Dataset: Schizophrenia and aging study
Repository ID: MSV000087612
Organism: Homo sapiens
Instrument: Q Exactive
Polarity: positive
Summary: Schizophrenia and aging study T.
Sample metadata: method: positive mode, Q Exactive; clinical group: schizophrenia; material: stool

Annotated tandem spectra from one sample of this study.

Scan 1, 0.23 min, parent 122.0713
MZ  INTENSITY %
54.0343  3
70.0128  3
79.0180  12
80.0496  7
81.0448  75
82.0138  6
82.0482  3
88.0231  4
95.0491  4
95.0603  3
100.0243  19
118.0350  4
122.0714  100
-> The ion is C6H8N3+. May be an in-source fragment. Estimated probability 1.00.
Annotated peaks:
54.0343 C3H4N+ loss of C3H4N2
80.0496 C5H6N+ loss of CH2N2
81.0448 C4H5N2+ loss of C2H3N
95.0603 C5H7N2+ loss of HCN
122.0714 C6H8N3+ (precursor)

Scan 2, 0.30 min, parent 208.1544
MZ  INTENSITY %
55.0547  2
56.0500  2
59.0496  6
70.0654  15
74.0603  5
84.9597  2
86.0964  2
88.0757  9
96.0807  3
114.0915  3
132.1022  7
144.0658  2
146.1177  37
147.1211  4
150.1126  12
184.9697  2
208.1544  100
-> The ion is C9H22NO4+. Estimated probability 1.00.
Annotated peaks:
55.0547 C4H7+
56.0500 C3H6N+
59.0496 C3H7O+
70.0654 C4H8N+
74.0603 C3H8NO+
86.0964 C5H12N+
88.0757 C4H10NO+
96.0807 C6H10N+
114.0915 C6H12NO+ loss of C3H10O3
132.1022 C6H14NO2+ loss of C3H8O2
146.1177 C7H16NO2+ loss of C2H6O2
150.1126 C6H16NO3+ loss of C3H6O
208.1544 C9H22NO4+ (precursor)
Possible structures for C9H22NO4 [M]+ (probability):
tris(2-hydroxyethyl)-(2-hydroxypropyl)azanium, CC(O)C[N+](CCO)(CCO)CCO 19%
other 81%

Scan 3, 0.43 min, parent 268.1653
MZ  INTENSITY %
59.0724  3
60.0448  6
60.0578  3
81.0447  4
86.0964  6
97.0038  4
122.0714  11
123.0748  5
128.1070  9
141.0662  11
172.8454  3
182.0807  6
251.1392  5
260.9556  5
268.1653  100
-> Likely formula C13H21N3O3 ([M+H]+, ion C13H22N3O3+). Estimated probability 0.72.
Annotated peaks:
60.0448 C2H6NO+
81.0447 C4H5N2+
86.0964 C5H12N+
97.0038 C3HN2O2+
122.0714 C6H8N3+
128.1070 C7H14NO+
141.0662 C6H9N2O2+
182.0807 C9H12NO3+ loss of C4H10N2
251.1392 C13H19N2O3+ loss of NH3
268.1653 C13H22N3O3+ (precursor)

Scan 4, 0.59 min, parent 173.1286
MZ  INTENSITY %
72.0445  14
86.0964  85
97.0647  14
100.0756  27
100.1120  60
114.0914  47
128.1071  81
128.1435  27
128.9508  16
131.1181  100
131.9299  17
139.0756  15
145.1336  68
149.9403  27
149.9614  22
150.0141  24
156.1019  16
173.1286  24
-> Likely formula C8H16N2O2 ([M+H]+, ion C8H17N2O2+). Estimated probability 0.97.
Annotated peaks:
72.0445 C3H6NO+
86.0964 C5H12N+ loss of C3H5NO2
97.0647 C6H9O+ loss of C2H8N2O
100.0756 C5H10NO+ loss of C3H7NO
100.1120 C6H14N+ loss of C2H3NO2
114.0914 C6H12NO+ loss of C2H5NO
128.1071 C7H14NO+ loss of CH3NO
131.1181 C6H15N2O+ loss of C2H2O
145.1336 C7H17N2O+ loss of CO
156.1019 C8H14NO2+ loss of NH3
173.1286 C8H17N2O2+ (precursor)
Possible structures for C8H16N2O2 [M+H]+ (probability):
N-(5-formamidopentyl)acetamide, CC(=O)NCCCCCNC=O (in silico) 13%
other 87%

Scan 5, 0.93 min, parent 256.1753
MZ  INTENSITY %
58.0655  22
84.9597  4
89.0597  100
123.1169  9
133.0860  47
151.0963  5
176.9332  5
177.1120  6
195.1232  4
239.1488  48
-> The ion is C10H26NO6+. Estimated probability 1.00.
Annotated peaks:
89.0597 C4H9O2+
123.1169 C9H15+
133.0860 C6H13O3+
151.0963 C6H15O4+
177.1120 C8H17O4+ loss of C2H9NO2
195.1232 C8H19O5+ loss of C2H7NO
239.1488 C10H23O6+ loss of NH3

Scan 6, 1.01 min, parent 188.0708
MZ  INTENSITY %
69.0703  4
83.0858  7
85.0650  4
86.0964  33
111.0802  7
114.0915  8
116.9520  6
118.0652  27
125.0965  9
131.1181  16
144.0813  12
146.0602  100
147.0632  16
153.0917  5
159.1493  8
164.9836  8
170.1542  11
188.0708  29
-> The ion is C11H10NO2+. Estimated probability 0.99.
Annotated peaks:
118.0652 C8H8N+ loss of C3H2O2
144.0813 C10H10N+ loss of CO2
146.0602 C9H8NO+ loss of C2H2O
188.0708 C11H10NO2+ (precursor)

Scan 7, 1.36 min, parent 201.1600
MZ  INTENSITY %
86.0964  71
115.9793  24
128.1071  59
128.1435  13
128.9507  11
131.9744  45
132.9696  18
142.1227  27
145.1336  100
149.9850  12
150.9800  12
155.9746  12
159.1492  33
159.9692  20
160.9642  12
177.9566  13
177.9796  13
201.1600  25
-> Likely formula C10H20N2O2 ([M+H]+, ion C10H21N2O2+). Estimated probability 0.95.
Annotated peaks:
86.0964 C5H12N+
128.1071 C7H14NO+ loss of C3H7NO
128.1435 C8H18N+ loss of C2H3NO2
142.1227 C8H16NO+ loss of C2H5NO
145.1336 C7H17N2O+ loss of C3H4O
159.1492 C8H19N2O+ loss of C2H2O
201.1600 C10H21N2O2+ (precursor)
Possible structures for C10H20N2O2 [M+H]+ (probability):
CCC(=O)NCCCCCNC(C)=O (in silico) 15%
other 85%

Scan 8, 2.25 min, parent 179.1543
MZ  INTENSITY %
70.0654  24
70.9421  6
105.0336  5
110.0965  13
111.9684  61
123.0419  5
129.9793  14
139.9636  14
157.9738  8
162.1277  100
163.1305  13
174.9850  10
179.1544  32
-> The ion is C11H19N2+. Estimated probability 0.99.
Annotated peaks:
70.0654 C4H8N+
110.0965 C7H12N+ loss of C4H7N
162.1277 C11H16N+ loss of NH3
179.1544 C11H19N2+ (precursor)
